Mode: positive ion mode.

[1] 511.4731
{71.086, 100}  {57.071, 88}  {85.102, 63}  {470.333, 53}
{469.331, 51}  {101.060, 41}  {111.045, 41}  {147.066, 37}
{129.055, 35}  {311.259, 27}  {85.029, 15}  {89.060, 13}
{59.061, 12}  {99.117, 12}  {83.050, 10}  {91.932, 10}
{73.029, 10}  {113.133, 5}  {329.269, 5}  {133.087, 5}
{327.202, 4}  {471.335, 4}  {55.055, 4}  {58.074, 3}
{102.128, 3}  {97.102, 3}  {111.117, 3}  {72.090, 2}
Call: The ion is C32H63O4+. Estimated probability 0.99. Retention time: 10.2 min.
Annotated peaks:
  m/z 57.071 C4H9+
  m/z 71.086 C5H11+
  m/z 73.029 C3H5O2+
  m/z 83.050 C5H7O+
  m/z 85.029 C4H5O2+
  m/z 85.102 C6H13+
  m/z 99.117 C7H15+
  m/z 101.060 C5H9O2+
  m/z 111.045 C6H7O2+
  m/z 113.133 C8H17+
  m/z 129.055 C6H9O3+
  m/z 147.066 C6H11O4+
  m/z 311.259 C19H35O3+
  m/z 329.269 C19H37O4+ (loss of C13H26)

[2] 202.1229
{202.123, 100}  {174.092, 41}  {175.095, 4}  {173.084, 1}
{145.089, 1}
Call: The ion is C13H16NO+. Estimated probability 1.00. Retention time: 10.1 min.
Annotated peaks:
  m/z 174.092 C11H12NO+ (loss of C2H4)
  m/z 202.123 precursor

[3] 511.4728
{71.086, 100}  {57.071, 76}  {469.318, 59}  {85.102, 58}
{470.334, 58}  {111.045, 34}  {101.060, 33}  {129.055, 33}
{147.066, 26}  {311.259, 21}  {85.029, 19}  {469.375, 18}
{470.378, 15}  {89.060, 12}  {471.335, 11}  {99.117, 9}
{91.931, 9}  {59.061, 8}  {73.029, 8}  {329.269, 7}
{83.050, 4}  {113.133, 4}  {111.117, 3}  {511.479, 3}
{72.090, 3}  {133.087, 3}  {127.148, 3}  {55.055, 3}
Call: The ion is C32H63O4+. Estimated probability 0.99. Retention time: 10.1 min.
Annotated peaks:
  m/z 57.071 C4H9+
  m/z 71.086 C5H11+
  m/z 73.029 C3H5O2+
  m/z 83.050 C5H7O+
  m/z 85.029 C4H5O2+
  m/z 85.102 C6H13+
  m/z 99.117 C7H15+
  m/z 101.060 C5H9O2+
  m/z 111.045 C6H7O2+
  m/z 113.133 C8H17+
  m/z 129.055 C6H9O3+
  m/z 147.066 C6H11O4+
  m/z 311.259 C19H35O3+
  m/z 329.269 C19H37O4+ (loss of C13H26)
  m/z 511.479 precursor

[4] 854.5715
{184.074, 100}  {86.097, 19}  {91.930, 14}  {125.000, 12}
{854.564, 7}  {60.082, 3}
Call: [M+H]+ of PC 42:10, C50H80NO8P (rule-based lipid annotation). Retention time: 10.2 min.
Annotated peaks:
  m/z 86.097 C5H12N+
  m/z 125.000 C2H6O4P+
  m/z 184.074 C5H15NO4P+

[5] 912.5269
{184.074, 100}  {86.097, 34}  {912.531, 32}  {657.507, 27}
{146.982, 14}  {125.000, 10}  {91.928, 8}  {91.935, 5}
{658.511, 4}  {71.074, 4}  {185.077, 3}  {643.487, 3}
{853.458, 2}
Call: No confident match or formula. Retention time: 10.1 min.

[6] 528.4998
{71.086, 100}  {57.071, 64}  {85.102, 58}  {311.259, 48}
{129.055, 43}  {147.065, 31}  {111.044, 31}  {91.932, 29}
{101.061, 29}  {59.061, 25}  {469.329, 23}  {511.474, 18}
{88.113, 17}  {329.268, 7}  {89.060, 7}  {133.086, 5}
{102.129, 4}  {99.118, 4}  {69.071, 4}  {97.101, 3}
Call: Ion C32H66NO4+, likely [M+NH4]+ of C32H62O4; structure open. Estimated probability 0.98. Retention time: 10.2 min.
Chance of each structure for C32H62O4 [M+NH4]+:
  bis(11-methyldodecyl) hexanedioate, CC(C)CCCCCCCCCCOC(=O)CCCCC(=O)OCCCCCCCCCCC(C)C 0.23
  ditridecyl hexanedioate, CCCCCCCCCCCCCOC(=O)CCCCC(=O)OCCCCCCCCCCCCC 0.06
  bis(3-butylnonyl) hexanedioate, CCCCCCC(CCCC)CCOC(=O)CCCCC(=O)OCCC(CCCC)CCCCCC 0.05
  something else 0.66
Annotated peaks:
  m/z 57.071 C4H9+
  m/z 71.086 C5H11+
  m/z 85.102 C6H13+
  m/z 101.061 C5H9O2+
  m/z 111.044 C6H7O2+
  m/z 129.055 C6H9O3+
  m/z 147.065 C6H11O4+
  m/z 329.268 C19H37O4+ (loss of C13H29N)
  m/z 511.474 C32H63O4+ (loss of NH3)

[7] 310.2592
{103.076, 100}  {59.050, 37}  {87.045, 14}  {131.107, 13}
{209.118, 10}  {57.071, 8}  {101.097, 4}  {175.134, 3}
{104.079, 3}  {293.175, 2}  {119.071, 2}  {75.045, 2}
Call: Ion C15H36NO5+, likely [M+NH4]+ of C15H32O5; structure open. Estimated probability 0.97. Retention time: 10.3 min.
Chance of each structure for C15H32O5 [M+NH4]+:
  CCCCOCCOCCOCOCCOCCCC (in silico) 0.19
  something else 0.81
Annotated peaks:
  m/z 57.071 C4H9+
  m/z 59.050 C3H7O+
  m/z 87.045 C4H7O2+
  m/z 103.076 C5H11O2+
  m/z 131.107 C7H15O2+ (loss of C8H21NO3)

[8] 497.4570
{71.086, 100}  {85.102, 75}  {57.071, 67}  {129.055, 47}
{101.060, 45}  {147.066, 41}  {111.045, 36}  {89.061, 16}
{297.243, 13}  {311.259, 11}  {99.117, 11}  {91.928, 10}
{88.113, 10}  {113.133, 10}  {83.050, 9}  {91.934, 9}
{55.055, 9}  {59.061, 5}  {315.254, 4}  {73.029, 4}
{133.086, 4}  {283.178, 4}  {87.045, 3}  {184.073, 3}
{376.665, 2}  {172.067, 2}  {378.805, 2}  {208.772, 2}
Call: The ion is C31H61O4+. Estimated probability 0.99. Retention time: 10.2 min.
Annotated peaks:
  m/z 55.055 C4H7+
  m/z 57.071 C4H9+
  m/z 71.086 C5H11+
  m/z 83.050 C5H7O+
  m/z 85.102 C6H13+
  m/z 99.117 C7H15+
  m/z 101.060 C5H9O2+
  m/z 111.045 C6H7O2+
  m/z 113.133 C8H17+
  m/z 129.055 C6H9O3+
  m/z 147.066 C6H11O4+
  m/z 297.243 C18H33O3+
  m/z 311.259 C19H35O3+ (loss of C12H26O)

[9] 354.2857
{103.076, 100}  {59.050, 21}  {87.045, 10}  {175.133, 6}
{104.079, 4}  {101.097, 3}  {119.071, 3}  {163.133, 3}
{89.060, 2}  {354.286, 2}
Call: Ion C17H40NO6+, likely [M+NH4]+ of C17H36O6; structure open. Estimated probability 0.95. Retention time: 10.2 min.
Chance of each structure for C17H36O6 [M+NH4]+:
  CCCCOCCOCCOCOCCOCCOCCCC 0.42
  something else 0.58
Annotated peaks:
  m/z 59.050 C3H7O+
  m/z 87.045 C4H7O2+
  m/z 103.076 C5H11O2+
  m/z 175.133 C9H19O3+ (loss of C8H21NO3)
  m/z 354.286 precursor

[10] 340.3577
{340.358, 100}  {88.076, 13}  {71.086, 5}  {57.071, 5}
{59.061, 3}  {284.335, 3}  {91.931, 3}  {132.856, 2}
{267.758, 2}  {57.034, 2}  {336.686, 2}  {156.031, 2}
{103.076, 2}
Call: The ion is C22H46NO+. Estimated probability 0.93. Retention time: 10.1 min.
Annotated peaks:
  m/z 57.034 C3H5O+
  m/z 57.071 C4H9+
  m/z 71.086 C5H11+
  m/z 88.076 C4H10NO+
  m/z 284.335 C19H42N+ (loss of C3H4O)
  m/z 340.358 precursor

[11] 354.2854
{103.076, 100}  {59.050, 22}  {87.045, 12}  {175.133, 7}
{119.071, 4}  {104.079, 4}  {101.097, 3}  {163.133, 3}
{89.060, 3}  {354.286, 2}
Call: Ion C17H40NO6+, likely [M+NH4]+ of C17H36O6; structure open. Estimated probability 0.95. Retention time: 10.1 min.
Chance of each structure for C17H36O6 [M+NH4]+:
  CCCCOCCOCCOCOCCOCCOCCCC 0.42
  something else 0.58
Annotated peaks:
  m/z 59.050 C3H7O+
  m/z 87.045 C4H7O2+
  m/z 103.076 C5H11O2+
  m/z 175.133 C9H19O3+ (loss of C8H21NO3)
  m/z 354.286 precursor

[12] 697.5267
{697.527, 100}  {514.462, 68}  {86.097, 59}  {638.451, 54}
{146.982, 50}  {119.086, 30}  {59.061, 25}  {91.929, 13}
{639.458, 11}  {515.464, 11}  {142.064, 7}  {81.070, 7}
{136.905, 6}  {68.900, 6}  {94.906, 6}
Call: [M+Na]+ of SM 32:1;O2, C37H75N2O6P. Estimated probability 0.96. Retention time: 10.2 min.
Annotated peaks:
  m/z 59.061 C2H7N2+
  m/z 81.070 C6H9+
  m/z 86.097 C5H12N+
  m/z 119.086 C9H11+
  m/z 638.451 C34H66NNaO6P+ (loss of C3H9N)
  m/z 697.527 precursor

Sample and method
Source: Homo sapiens
MS platform: Q-Exactive
Preparation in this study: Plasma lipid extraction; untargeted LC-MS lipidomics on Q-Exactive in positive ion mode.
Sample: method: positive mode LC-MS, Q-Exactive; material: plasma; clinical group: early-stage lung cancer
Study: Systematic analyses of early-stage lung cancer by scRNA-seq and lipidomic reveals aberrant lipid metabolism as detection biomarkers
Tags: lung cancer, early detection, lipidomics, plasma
